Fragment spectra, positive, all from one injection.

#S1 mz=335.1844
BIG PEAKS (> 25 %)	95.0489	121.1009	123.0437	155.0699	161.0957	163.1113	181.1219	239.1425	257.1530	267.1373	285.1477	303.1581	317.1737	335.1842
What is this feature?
The ion is C19H27O5+. (p = 1.00). Retention time: 4.8 min.
Peak formulas, by exact mass: 95.0489 C6H7O+; 121.1009 C9H13+; 123.0437 C7H7O2+; 155.0699 C8H11O3+; 161.0957 C11H13O+; 163.1113 C11H15O+; 181.1219 C11H17O2+; 239.1425 C17H19O+ (loss of C2H8O4); 257.1530 C17H21O2+ (loss of C2H6O3); 267.1373 C18H19O2+ (loss of CH8O3); 285.1477 C18H21O3+ (loss of CH6O2); 303.1581 C18H23O4+ (loss of CH4O); 317.1737 C19H25O4+ (loss of H2O); 335.1842 C19H27O5+ (precursor)

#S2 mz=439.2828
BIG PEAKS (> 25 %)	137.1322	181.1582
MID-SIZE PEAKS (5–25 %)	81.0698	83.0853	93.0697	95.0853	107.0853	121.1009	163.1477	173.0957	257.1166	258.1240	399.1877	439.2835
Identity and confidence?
The ion is C28H39O4+. (p = 0.97). Retention time: 4.8 min.
Peak formulas, by exact mass: 81.0698 C6H9+; 83.0853 C6H11+; 93.0697 C7H9+; 95.0853 C7H11+; 107.0853 C8H11+; 121.1009 C9H13+; 137.1322 C10H17+; 163.1477 C12H19+; 173.0957 C12H13O+; 181.1582 C12H21O+; 257.1166 C16H17O3+; 258.1240 C16H18O3+•; 439.2835 C28H39O4+ (precursor)

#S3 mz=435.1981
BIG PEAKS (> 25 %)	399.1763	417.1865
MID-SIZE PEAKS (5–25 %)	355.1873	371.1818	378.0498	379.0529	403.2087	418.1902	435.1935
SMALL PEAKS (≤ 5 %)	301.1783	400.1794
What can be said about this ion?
Likely formula C21H32O8 ([M+Na]+, ion C21H32NaO8+). (p = 0.94). Retention time: 4.8 min.
Peak formulas, by exact mass: 301.1783 C19H25O3+; 355.1873 C20H28NaO4+ (loss of CH4O4); 371.1818 C20H28NaO5+ (loss of CH2O2 + H2O); 417.1865 C21H30NaO7+ (loss of H2O); 435.1935 C21H32NaO8+ (precursor)

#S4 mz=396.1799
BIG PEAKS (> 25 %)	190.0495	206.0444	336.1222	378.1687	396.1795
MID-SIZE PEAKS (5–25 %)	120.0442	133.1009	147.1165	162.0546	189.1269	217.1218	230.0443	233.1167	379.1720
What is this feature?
Likely formula C23H25NO5 ([M+H]+, ion C23H26NO5+). (p = 0.78). Retention time: 4.8 min.
Peak formulas, by exact mass: 120.0442 C7H6NO+; 133.1009 C10H13+; 147.1165 C11H15+; 162.0546 C9H8NO2+; 189.1269 C13H17O+; 190.0495 C10H8NO3+; 206.0444 C10H8NO4+; 217.1218 C14H17O2+; 230.0443 C12H8NO4+; 233.1167 C14H17O3+; 336.1222 C20H18NO4+ (loss of C3H8O); 378.1687 C23H24NO4+ (loss of H2O); 396.1795 C23H26NO5+ (precursor)

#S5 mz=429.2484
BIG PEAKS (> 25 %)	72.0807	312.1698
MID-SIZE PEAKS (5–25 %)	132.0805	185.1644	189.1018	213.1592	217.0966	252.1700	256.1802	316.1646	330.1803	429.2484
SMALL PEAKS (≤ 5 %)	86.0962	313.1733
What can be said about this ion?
Level 3: related to the [M+H]+ ion of Tentoxin, CC(C)CC1NC(=O)C(C)N(C)C(=O)CNC(=O)C(=Cc2ccccc2)N(C)C1=O, with +CH2 (+14.0157 Da). That gives C23H32N4O4 ([M+H]+). Treat the relationship as a lead only. Retention time: 4.8 min.
Peak formulas, by exact mass: 72.0807 C4H10N+; 86.0962 C5H12N+; 132.0805 C9H10N+; 185.1644 C10H21N2O+; 189.1018 C11H13N2O+; 213.1592 C11H21N2O2+; 217.0966 C12H13N2O2+; 252.1700 C13H22N3O2+; 256.1802 C16H22N3+; 312.1698 C18H22N3O2+; 316.1646 C17H22N3O3+; 330.1803 C18H24N3O3+ (loss of C5H9NO); 429.2484 C23H33N4O4+ (precursor)

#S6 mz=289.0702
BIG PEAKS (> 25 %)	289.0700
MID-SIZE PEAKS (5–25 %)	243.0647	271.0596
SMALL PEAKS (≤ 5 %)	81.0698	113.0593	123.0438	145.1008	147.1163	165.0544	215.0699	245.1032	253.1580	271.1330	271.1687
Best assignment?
Likely formula C15H12O6 ([M+H]+, ion C15H13O6+). (p = 0.96). Retention time: 4.8 min.
Peak formulas, by exact mass: 123.0438 C7H7O2+; 165.0544 C9H9O3+; 215.0699 C13H11O3+ (loss of C2H2O3); 243.0647 C14H11O4+ (loss of CH2O2); 271.0596 C15H11O5+ (loss of H2O); 289.0700 C15H13O6+ (precursor)

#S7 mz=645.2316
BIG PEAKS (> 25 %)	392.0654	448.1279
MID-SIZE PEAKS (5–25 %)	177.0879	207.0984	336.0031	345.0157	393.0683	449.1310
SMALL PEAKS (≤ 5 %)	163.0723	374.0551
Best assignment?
No annotation. Retention time: 4.9 min.

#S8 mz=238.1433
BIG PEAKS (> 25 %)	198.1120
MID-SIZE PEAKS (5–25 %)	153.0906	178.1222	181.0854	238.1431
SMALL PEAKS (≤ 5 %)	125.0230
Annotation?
The ion is C13H20NO3+. (p = 1.00). Retention time: 4.9 min.
Peak formulas, by exact mass: 125.0230 C6H5O3+; 153.0906 C9H13O2+ (loss of C4H7NO); 178.1222 C11H16NO+ (loss of C2H4O2); 181.0854 C10H13O3+ (loss of C3H7N); 198.1120 C10H16NO3+ (loss of C3H4); 238.1431 C13H20NO3+ (precursor)

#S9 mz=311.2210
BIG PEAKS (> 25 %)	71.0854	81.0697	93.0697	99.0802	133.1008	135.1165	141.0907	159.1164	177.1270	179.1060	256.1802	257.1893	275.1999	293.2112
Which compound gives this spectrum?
The ion is C18H31O4+. (p = 1.00). Retention time: 4.9 min.
Peak formulas, by exact mass: 71.0854 C5H11+; 81.0697 C6H9+; 93.0697 C7H9+; 99.0802 C6H11O+; 133.1008 C10H13+; 135.1165 C10H15+; 141.0907 C8H13O2+; 159.1164 C12H15+; 177.1270 C12H17O+; 179.1060 C11H15O2+; 257.1893 C18H25O+ (loss of 3 H2O); 275.1999 C18H27O2+ (loss of 2 H2O); 293.2112 C18H29O3+ (loss of H2O)

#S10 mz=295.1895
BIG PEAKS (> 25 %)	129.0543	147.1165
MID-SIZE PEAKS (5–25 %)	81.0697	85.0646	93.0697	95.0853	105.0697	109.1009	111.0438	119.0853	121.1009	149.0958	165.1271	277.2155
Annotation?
The ion is C17H27O4+. (p = 0.97). Retention time: 4.9 min.
Peak formulas, by exact mass: 81.0697 C6H9+; 85.0646 C5H9O+; 93.0697 C7H9+; 95.0853 C7H11+; 105.0697 C8H9+; 109.1009 C8H13+; 111.0438 C6H7O2+; 119.0853 C9H11+; 121.1009 C9H13+; 129.0543 C6H9O3+; 147.1165 C11H15+; 149.0958 C10H13O+; 165.1271 C11H17O+

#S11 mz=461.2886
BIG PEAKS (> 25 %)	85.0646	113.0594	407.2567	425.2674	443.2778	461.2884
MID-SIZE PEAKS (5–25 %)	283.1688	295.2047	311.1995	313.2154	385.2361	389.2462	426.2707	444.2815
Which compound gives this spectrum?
The ion is C27H41O6+. (p = 0.98). Retention time: 4.9 min.
Peak formulas, by exact mass: 85.0646 C5H9O+; 113.0594 C6H9O2+; 283.1688 C19H23O2+; 295.2047 C21H27O+; 311.1995 C21H27O2+; 313.2154 C21H29O2+; 385.2361 C24H33O4+ (loss of C3H8O2); 389.2462 C27H33O2+ (loss of H8O4); 407.2567 C27H35O3+ (loss of 3 H2O); 425.2674 C27H37O4+ (loss of 2 H2O); 443.2778 C27H39O5+ (loss of H2O); 461.2884 C27H41O6+ (precursor)

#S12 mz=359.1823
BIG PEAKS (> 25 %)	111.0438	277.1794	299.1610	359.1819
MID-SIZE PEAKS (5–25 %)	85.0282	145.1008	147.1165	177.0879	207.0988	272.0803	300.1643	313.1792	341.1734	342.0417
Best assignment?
Likely formula C19H28O5 ([M+Na]+, ion C19H28NaO5+). (p = 0.93). Retention time: 4.9 min.
Candidates for C19H28O5 [M+Na]+, with the chance of each: 0.17 C=C(C)C1CCC(C)C(=O)C1C(CCC=CC(=O)OC)OC(C)=O; 0.83 none of these
Peak formulas, by exact mass: 85.0282 C4H5O2+; 111.0438 C6H7O2+; 145.1008 C11H13+; 147.1165 C11H15+; 177.0879 C9H14NaO2+; 207.0988 C10H16NaO3+; 277.1794 C17H25O3+ (loss of C2H3NaO2); 299.1610 C17H24NaO3+ (loss of C2H4O2); 359.1819 C19H28NaO5+ (precursor)

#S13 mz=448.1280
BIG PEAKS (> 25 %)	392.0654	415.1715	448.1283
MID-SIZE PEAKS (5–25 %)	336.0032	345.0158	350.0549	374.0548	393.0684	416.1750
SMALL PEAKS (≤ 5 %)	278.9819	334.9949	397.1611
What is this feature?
Unknown. Retention time: 4.9 min.

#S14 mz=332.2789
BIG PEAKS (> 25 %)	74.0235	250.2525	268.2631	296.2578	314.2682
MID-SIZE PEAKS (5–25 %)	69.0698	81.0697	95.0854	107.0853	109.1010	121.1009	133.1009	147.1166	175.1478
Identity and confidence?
Likely formula C18H37NO4 ([M+H]+, ion C18H38NO4+). (p = 0.98). Retention time: 4.9 min.
Candidates for C18H37NO4 [M+H]+, with the chance of each: 0.06 2-amino-3,4-dihydroxyoctadecanoic acid, CCCCCCCCCCCCCCC(O)C(O)C(N)C(=O)O; 0.04 Simplifungin, CCCCCCC(O)CCCCCCCCC(O)C(N)C(=O)O; 0.90 none of these
Peak formulas, by exact mass: 69.0698 C5H9+; 74.0235 C2H4NO2+; 81.0697 C6H9+; 95.0854 C7H11+; 107.0853 C8H11+; 109.1010 C8H13+; 121.1009 C9H13+; 133.1009 C10H13+; 147.1166 C11H15+; 175.1478 C13H19+; 250.2525 C17H32N+ (loss of CH6O4); 268.2631 C17H34NO+ (loss of CH2O2 + H2O); 296.2578 C18H34NO2+ (loss of 2 H2O); 314.2682 C18H36NO3+ (loss of H2O)

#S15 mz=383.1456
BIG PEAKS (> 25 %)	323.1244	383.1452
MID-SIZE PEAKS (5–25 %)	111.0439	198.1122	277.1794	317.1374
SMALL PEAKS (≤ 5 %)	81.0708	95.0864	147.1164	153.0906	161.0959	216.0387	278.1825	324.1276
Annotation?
Likely formula C20H24O6 ([M+Na]+, ion C20H24NaO6+). (p = 0.94). Retention time: 4.9 min.
Peak formulas, by exact mass: 111.0439 C6H7O2+; 147.1164 C11H15+; 153.0906 C9H13O2+; 161.0959 C11H13O+; 216.0387 C10H9NaO4+•; 317.1374 C18H21O5+ (loss of C2H3NaO); 323.1244 C18H20NaO4+ (loss of C2H4O2); 383.1452 C20H24NaO6+ (precursor)

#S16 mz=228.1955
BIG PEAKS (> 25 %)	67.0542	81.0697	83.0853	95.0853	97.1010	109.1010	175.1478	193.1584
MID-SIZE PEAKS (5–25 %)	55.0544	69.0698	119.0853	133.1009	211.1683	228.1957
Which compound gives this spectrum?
The ion is C13H26NO2+. Likely class: Fatty Acyls. (p = 1.00). Retention time: 4.9 min.
Peak formulas, by exact mass: 55.0544 C4H7+; 67.0542 C5H7+; 69.0698 C5H9+; 81.0697 C6H9+; 83.0853 C6H11+; 95.0853 C7H11+; 97.1010 C7H13+; 109.1010 C8H13+; 119.0853 C9H11+; 133.1009 C10H13+ (loss of C3H13NO2); 175.1478 C13H19+ (loss of 2 H2O + NH3); 193.1584 C13H21O+ (loss of H2O + NH3); 211.1683 C13H23O2+ (loss of NH3); 228.1957 C13H26NO2+ (precursor)

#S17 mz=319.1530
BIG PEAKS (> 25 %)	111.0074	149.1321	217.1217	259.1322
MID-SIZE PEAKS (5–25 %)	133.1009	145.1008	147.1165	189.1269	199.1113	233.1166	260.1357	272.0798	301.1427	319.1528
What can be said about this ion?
The ion is C18H23O5+. (p = 0.99). Retention time: 4.9 min.
Peak formulas, by exact mass: 111.0074 C5H3O3+; 133.1009 C10H13+; 145.1008 C11H13+; 147.1165 C11H15+; 149.1321 C11H17+; 189.1269 C13H17O+; 199.1113 C14H15O+; 217.1217 C14H17O2+; 233.1166 C14H17O3+ (loss of C4H6O2); 259.1322 C16H19O3+ (loss of C2H4O2); 301.1427 C18H21O4+ (loss of H2O); 319.1528 C18H23O5+ (precursor)

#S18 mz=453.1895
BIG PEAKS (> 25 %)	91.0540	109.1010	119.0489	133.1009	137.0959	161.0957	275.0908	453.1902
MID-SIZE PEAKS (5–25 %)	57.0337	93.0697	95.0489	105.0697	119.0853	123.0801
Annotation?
The ion is C26H29O7+. (p = 0.99). Retention time: 4.9 min.
Peak formulas, by exact mass: 57.0337 C3H5O+; 91.0540 C7H7+; 93.0697 C7H9+; 95.0489 C6H7O+; 105.0697 C8H9+; 109.1010 C8H13+; 119.0489 C8H7O+; 119.0853 C9H11+; 123.0801 C8H11O+; 133.1009 C10H13+; 137.0959 C9H13O+; 161.0957 C11H13O+; 275.0908 C15H15O5+; 453.1902 C26H29O7+ (precursor)

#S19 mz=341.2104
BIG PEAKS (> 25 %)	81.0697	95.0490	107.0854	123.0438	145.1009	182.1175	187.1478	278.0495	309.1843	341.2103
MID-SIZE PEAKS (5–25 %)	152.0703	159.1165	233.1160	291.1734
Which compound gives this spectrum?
The ion is C22H29O3+. (p = 1.00). Retention time: 4.9 min.
Peak formulas, by exact mass: 81.0697 C6H9+; 95.0490 C6H7O+; 107.0854 C8H11+; 123.0438 C7H7O2+; 145.1009 C11H13+; 159.1165 C12H15+; 187.1478 C14H19+; 233.1160 C14H17O3+; 291.1734 C21H23O+ (loss of CH6O2); 309.1843 C21H25O2+ (loss of CH4O); 341.2103 C22H29O3+ (precursor)

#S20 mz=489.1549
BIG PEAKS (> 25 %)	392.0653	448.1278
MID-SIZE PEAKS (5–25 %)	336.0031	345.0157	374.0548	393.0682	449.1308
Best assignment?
Unassigned. Retention time: 5.0 min.

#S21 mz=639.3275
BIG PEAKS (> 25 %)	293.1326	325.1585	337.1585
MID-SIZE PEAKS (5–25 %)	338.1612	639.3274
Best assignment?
Not annotated. Retention time: 5.0 min.

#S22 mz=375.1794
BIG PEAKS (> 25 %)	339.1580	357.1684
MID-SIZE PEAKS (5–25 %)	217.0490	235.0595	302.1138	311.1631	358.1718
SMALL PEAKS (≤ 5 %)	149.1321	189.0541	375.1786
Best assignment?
The ion is C21H27O6+. (p = 1.00). Retention time: 5.0 min.
Peak formulas, by exact mass: 149.1321 C11H17+; 189.0541 C11H9O3+; 217.0490 C12H9O4+; 235.0595 C12H11O5+; 311.1631 C20H23O3+ (loss of CH2O2 + H2O); 339.1580 C21H23O4+ (loss of 2 H2O); 357.1684 C21H25O5+ (loss of H2O); 375.1786 C21H27O6+ (precursor)

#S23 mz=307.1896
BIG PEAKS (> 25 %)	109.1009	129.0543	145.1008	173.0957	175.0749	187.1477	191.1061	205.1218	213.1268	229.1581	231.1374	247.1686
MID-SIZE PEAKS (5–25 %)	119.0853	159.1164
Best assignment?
The ion is C18H27O4+. (p = 1.00). Retention time: 5.0 min.
Peak formulas, by exact mass: 109.1009 C8H13+; 119.0853 C9H11+; 129.0543 C6H9O3+; 145.1008 C11H13+; 159.1164 C12H15+; 173.0957 C12H13O+; 175.0749 C11H11O2+; 187.1477 C14H19+; 191.1061 C12H15O2+; 205.1218 C13H17O2+; 213.1268 C15H17O+ (loss of C3H10O3); 229.1581 C16H21O+ (loss of C2H6O3); 231.1374 C15H19O2+ (loss of C3H8O2); 247.1686 C16H23O2+ (loss of C2H4O2)

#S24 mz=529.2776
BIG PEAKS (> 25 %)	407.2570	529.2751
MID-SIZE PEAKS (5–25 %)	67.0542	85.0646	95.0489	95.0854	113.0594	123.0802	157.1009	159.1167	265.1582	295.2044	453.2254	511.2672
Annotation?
No annotation. Retention time: 5.0 min.

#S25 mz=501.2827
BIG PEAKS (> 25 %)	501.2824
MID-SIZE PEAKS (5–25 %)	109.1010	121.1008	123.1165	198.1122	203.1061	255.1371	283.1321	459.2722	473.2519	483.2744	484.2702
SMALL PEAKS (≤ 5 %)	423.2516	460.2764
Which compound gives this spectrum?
Tentative composition C29H41O7+. (p = 0.84). Retention time: 5.0 min.
Peak formulas, by exact mass: 109.1010 C8H13+; 121.1008 C9H13+; 123.1165 C9H15+; 203.1061 C13H15O2+; 255.1371 C17H19O2+; 283.1321 C18H19O3+; 423.2516 C27H35O4+ (loss of C2H6O3); 459.2722 C27H39O6+ (loss of C2H2O); 473.2519 C27H37O7+ (loss of C2H4); 483.2744 C29H39O6+ (loss of H2O); 501.2824 C29H41O7+ (precursor)

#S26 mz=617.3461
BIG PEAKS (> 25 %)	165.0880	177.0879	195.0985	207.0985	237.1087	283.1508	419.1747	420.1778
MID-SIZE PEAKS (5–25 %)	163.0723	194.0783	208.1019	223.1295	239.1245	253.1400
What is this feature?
Not annotated. Retention time: 5.0 min.

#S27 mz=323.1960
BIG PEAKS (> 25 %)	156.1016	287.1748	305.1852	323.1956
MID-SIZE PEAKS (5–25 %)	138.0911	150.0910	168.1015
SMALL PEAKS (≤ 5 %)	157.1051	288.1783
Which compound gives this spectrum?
Tentative composition C17H27N2O4+. (p = 0.82). Retention time: 5.0 min.
Peak formulas, by exact mass: 138.0911 C8H12NO+; 150.0910 C9H12NO+; 156.1016 C8H14NO2+; 168.1015 C9H14NO2+; 287.1748 C17H23N2O2+ (loss of 2 H2O); 305.1852 C17H25N2O3+ (loss of H2O); 323.1956 C17H27N2O4+ (precursor)

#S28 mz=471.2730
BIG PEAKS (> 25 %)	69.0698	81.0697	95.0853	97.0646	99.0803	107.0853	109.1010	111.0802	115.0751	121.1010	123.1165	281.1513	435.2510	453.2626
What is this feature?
The ion is C28H39O6+. (p = 0.97). Retention time: 5.0 min.
Peak formulas, by exact mass: 69.0698 C5H9+; 81.0697 C6H9+; 95.0853 C7H11+; 97.0646 C6H9O+; 99.0803 C6H11O+; 107.0853 C8H11+; 109.1010 C8H13+; 111.0802 C7H11O+; 115.0751 C6H11O2+; 121.1010 C9H13+; 123.1165 C9H15+; 435.2510 C28H35O4+ (loss of 2 H2O); 453.2626 C28H37O5+ (loss of H2O)

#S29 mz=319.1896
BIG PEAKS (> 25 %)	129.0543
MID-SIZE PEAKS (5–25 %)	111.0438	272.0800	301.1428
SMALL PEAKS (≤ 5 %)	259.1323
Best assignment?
The ion is C19H27O4+. (p = 0.97). Retention time: 5.0 min.
Peak formulas, by exact mass: 111.0438 C6H7O2+; 129.0543 C6H9O3+; 259.1323 C16H19O3+ (loss of C3H8O)

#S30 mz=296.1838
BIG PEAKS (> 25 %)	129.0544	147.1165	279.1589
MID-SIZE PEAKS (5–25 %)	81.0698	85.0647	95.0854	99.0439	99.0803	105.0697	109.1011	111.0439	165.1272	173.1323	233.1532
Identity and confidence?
The ion is C16H26NO4+. (p = 1.00). Retention time: 5.0 min.
Peak formulas, by exact mass: 81.0698 C6H9+; 85.0647 C5H9O+; 95.0854 C7H11+; 99.0439 C5H7O2+; 99.0803 C6H11O+; 105.0697 C8H9+; 109.1011 C8H13+; 111.0439 C6H7O2+; 129.0544 C6H9O3+; 147.1165 C11H15+; 165.1272 C11H17O+; 173.1323 C13H17+; 233.1532 C15H21O2+ (loss of CH5NO2); 279.1589 C16H23O4+ (loss of NH3)

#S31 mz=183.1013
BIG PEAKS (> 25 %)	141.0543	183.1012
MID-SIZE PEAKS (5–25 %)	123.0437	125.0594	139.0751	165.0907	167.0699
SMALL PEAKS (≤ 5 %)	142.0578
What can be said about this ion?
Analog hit: 2-Methyl-5-(prop-1-en-2-yl)cyclohex-3-enone | C=C(C)C1C=CC(C)C(=O)C1 | [M+H]+ | delta +31.9898 | +O2. Likely C10H14O3, observed as [M+H]+. Most simply two more oxygens, position undetermined. Treat the relationship as a lead only. Retention time: 5.0 min.
Peak formulas, by exact mass: 123.0437 C7H7O2+ (loss of C3H8O); 125.0594 C7H9O2+ (loss of C3H6O); 139.0751 C8H11O2+ (loss of C2H4O); 141.0543 C7H9O3+ (loss of C3H6); 165.0907 C10H13O2+ (loss of H2O); 183.1012 C10H15O3+ (precursor)

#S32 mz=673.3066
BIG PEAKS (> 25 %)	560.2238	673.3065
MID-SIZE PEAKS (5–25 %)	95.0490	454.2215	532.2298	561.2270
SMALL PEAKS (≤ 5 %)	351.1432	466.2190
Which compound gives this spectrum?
Not annotated. Retention time: 5.0 min.

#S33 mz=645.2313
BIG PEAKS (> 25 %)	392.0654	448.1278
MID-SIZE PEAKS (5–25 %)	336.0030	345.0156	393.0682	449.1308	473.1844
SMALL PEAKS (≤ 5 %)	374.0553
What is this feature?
Unknown. Retention time: 5.0 min.

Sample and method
Sample origin: Alternaria
MS platform: Q Exactive
Study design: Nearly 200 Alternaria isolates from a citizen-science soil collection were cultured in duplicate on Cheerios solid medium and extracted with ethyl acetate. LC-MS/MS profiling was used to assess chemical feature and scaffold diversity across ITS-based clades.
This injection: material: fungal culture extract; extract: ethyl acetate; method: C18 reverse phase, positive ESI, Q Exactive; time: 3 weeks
Dataset: Chemical and Genetic Fungal Diversity
MassIVE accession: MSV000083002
